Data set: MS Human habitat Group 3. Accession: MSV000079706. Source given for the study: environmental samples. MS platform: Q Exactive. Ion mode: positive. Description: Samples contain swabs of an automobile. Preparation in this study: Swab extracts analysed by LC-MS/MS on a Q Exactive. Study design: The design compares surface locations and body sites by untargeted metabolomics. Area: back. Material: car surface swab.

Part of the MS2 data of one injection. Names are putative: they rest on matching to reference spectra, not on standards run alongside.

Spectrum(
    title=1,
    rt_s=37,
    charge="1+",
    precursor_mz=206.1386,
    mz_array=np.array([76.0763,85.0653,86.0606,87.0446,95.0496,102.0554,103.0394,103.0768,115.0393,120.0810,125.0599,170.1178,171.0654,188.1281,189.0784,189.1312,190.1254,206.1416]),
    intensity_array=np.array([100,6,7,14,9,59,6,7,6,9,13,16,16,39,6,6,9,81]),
    annotation=["C3H10NO+","C5H9O+","C4H8NO+","","C6H7O+","C4H8NO2+","","","","","","C9H16NO2+","","C9H18NO3+","","","",""]
)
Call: Level 3: C9H19NO4 | [M+H]+ | Dexpanthenol or isomer | CC(C)(CO)C(O)C(=O)NCCCO

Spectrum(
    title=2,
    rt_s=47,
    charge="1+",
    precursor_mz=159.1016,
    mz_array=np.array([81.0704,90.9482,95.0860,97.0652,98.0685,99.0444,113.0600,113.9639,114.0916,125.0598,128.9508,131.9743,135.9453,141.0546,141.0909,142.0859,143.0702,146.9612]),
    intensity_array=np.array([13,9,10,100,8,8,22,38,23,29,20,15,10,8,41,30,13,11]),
    annotation=["C6H9+","","C7H11+","C6H9O+","","C5H7O2+","C6H9O2+","","","C7H9O2+","","","","","C8H13O2+","","C7H11O3+",""]
)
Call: The ion is C8H15O3+.

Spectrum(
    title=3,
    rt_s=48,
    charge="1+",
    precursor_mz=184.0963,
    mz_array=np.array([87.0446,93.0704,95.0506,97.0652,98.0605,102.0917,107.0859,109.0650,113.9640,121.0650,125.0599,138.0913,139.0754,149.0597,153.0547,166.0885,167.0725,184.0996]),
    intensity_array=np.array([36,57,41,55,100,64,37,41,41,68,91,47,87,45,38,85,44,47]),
    annotation=["C4H7O2+","C7H9+","","C6H9O+","C5H8NO+","C5H12NO+","C8H11+","C7H9O+","","C8H9O+","C7H9O2+","C8H12NO+","C8H11O2+","C9H9O2+","C8H9O3+","","",""]
)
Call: The ion is C9H14NO3+.

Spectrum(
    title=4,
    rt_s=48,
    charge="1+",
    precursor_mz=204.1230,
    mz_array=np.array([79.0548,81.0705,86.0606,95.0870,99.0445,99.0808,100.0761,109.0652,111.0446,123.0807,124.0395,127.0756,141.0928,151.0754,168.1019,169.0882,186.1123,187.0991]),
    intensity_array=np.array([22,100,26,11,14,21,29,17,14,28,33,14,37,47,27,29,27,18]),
    annotation=["C6H7+","C6H9+","","","C5H7O2+","C6H11O+","","C7H9O+","C6H7O2+","C8H11O+","","C7H11O2+","","C9H11O2+","C9H14NO2+","","C9H16NO3+",""]
)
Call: The ion is C9H18NO4+.

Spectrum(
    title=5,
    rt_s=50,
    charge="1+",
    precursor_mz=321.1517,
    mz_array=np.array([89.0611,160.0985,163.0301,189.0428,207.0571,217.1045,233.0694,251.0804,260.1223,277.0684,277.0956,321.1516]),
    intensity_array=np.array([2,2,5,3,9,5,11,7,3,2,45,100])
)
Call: Unknown.

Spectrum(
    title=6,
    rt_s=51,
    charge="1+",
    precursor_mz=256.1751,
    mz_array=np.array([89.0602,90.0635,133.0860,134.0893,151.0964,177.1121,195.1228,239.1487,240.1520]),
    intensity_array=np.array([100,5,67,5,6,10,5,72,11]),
    annotation=["C4H9O2+","","","","C6H15O4+","C8H17O4+","C8H19O5+","C10H23O6+",""]
)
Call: [M+NH4]+ of C10H22O6: pentaethylene glycol, OCCOCCOCCOCCOCCO. Class: Organooxygen compounds.
Structure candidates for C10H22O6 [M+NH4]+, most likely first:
  pentaethylene glycol, OCCOCCOCCOCCOCCO (91%)
  something else (9%)

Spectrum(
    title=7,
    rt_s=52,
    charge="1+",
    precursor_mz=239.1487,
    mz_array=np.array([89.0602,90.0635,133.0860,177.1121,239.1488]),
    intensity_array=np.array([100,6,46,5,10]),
    annotation=["C4H9O2+","","","C8H17O4+","C10H23O6+ precursor"]
)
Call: The ion is C10H23O6+. May be an in-source fragment.

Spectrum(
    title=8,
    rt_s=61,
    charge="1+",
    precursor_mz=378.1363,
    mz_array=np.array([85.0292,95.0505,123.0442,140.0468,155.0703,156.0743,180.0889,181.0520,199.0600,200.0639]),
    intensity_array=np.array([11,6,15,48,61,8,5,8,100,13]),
    annotation=["C4H5O2+","","C7H7O2+","C7H8O3+•","C8H11O3+","","","","C9H11O5+",""]
)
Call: Glucosyringic acid, COc1cc(C(=O)O)cc(OC)c1OC1OC(CO)C(O)C(O)C1O or a close isomer (C15H20O10, [M+NH4]+). Class: Tannins.
Structure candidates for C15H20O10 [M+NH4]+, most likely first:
  Glucosyringic acid, COc1cc(C(=O)O)cc(OC)c1OC1OC(CO)C(O)C(O)C1O (40%)
  Benzoic acid + 1O, 2MeO, O-Hex, COc1cc(C(=O)OC2OC(CO)C(O)C(O)C2O)cc(OC)c1O (12%)
  something else (48%)

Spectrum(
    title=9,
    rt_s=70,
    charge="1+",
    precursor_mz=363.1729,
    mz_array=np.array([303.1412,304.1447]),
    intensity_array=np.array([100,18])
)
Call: Unassigned.

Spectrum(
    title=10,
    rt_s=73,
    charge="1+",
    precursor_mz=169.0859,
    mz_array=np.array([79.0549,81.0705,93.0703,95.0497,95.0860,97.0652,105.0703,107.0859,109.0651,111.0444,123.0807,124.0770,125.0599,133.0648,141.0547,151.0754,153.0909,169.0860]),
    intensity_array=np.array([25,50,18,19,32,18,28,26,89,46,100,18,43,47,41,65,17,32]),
    annotation=["C6H7+","C6H9+","C7H9+","C6H7O+","C7H11+","C6H9O+","C8H9+","C8H11+","C7H9O+","C6H7O2+","C8H11O+","","C7H9O2+","C9H9O+","C7H9O3+","C9H11O2+","","C9H13O3+ precursor"]
)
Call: The ion is C9H13O3+.
Structure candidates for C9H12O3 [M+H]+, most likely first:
  3-methyl-2-(3-oxobutyl)-2H-furan-5-one, CC(=O)CCC1OC(=O)C=C1C (18%)
  Epoxyoxophorone, CC1(C)CC(=O)C2OC2(C)C1=O (4%)
  2-(3-oxobutyl)cyclopentane-1,3-dione, CC(=O)CCC1C(=O)CCC1=O (3%)
  CC(=O)CCC1=C(C)COC1=O (in silico) (3%)
  something else (72%)

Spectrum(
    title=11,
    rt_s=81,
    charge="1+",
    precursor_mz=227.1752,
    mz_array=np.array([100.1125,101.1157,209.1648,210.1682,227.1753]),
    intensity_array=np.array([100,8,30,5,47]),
    annotation=["C6H14N+","","C12H21N2O+","","C12H23N2O2+ precursor"]
)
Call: The ion is C12H23N2O2+.

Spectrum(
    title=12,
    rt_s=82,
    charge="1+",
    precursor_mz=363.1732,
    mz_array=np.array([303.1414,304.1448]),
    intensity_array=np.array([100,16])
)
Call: No annotation.

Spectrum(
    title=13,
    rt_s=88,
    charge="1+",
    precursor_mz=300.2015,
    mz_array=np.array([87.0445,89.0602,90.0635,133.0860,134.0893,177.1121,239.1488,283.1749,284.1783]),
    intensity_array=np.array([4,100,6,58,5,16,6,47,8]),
    annotation=["C4H7O2+","C4H9O2+","","","","","C10H23O6+","C12H27O7+",""]
)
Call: [M+NH4]+ of C12H26O7: Hexaethylene glycol, OCCOCCOCCOCCOCCOCCO. Class: Organooxygen compounds.
Structure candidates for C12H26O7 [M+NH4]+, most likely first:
  Hexaethylene glycol, OCCOCCOCCOCCOCCOCCO (93%)
  something else (7%)

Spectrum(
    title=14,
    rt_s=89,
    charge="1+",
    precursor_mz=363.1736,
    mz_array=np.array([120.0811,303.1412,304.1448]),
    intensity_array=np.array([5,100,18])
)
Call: Unassigned.

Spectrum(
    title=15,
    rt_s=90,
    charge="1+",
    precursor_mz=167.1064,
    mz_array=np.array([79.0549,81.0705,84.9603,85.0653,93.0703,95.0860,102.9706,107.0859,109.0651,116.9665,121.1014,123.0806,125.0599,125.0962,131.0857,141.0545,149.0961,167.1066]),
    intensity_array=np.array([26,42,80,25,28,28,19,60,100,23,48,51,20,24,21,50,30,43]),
    annotation=["C6H7+","C6H9+","","C5H9O+","C7H9+","C7H11+","","C8H11+","C7H9O+","","C9H13+","C8H11O+","C7H9O2+","C8H13O+","C10H11+","","C10H13O+","C10H15O2+ precursor"]
)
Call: C10H15O2+; most likely C10H14O2 as [M+H]+. No structure assigned.

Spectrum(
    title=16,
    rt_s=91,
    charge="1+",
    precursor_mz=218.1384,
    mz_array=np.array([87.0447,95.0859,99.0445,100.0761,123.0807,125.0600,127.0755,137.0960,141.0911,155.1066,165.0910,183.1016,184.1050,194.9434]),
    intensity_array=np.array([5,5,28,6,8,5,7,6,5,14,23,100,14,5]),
    annotation=["C4H7O2+","C7H11+","C5H7O2+","","C8H11O+","C7H9O2+","C7H11O2+","C9H13O+","C8H13O2+","C9H15O2+","C10H13O2+","C10H15O3+","",""]
)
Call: C10H20NO4+; most likely C10H16O4 as [M+NH4]+. No structure assigned.
Structure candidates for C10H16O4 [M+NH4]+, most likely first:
  6,9-dioxo-decanoic acid, CC(=O)CCC(=O)CCCCC(=O)O (18%)
  something else (82%)

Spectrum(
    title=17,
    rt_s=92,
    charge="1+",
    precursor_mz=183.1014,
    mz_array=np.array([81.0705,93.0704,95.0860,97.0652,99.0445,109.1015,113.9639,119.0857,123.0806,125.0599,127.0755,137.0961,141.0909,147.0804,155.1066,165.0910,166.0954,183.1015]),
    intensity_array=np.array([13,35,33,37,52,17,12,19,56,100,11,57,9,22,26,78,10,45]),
    annotation=["C6H9+","C7H9+","C7H11+","C6H9O+","C5H7O2+","C8H13+","","C9H11+","C8H11O+","C7H9O2+","C7H11O2+","C9H13O+","C8H13O2+","C10H11O+","C9H15O2+","C10H13O2+","","C10H15O3+ precursor"]
)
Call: The ion is C10H15O3+.

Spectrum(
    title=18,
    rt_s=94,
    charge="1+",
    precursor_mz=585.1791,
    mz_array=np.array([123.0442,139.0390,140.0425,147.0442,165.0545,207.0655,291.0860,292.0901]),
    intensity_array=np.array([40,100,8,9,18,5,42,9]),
    annotation=["C7H7O2+","C7H7O3+","","C9H7O2+","C9H9O3+","C11H11O4+","C15H15O6+",""]
)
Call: The ion is C26H33O15+.

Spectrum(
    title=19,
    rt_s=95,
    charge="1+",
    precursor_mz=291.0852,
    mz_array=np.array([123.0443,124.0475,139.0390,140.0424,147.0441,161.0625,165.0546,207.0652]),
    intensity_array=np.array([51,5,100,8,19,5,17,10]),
    annotation=["C7H7O2+","","C7H7O3+","","C9H7O2+","","C9H9O3+","C11H11O4+"]
)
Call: [M+H]+, C15H14O6, Oc1cc(O)c2c(c1)OC(c1ccc(O)c(O)c1)C(O)C2, epicatechin [level 2] The spectrum does not separate it from 3`,4,4`,5,7-Pentahydroxyflavan (Oc1cc(O)c2c(c1)OC(c1ccc(O)c(O)c1)CC2O). May be an in-source fragment of 18.

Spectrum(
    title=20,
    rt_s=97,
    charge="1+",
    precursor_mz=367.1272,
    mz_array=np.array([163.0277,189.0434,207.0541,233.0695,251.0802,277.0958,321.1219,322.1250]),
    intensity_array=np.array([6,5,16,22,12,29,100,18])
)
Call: Unknown.
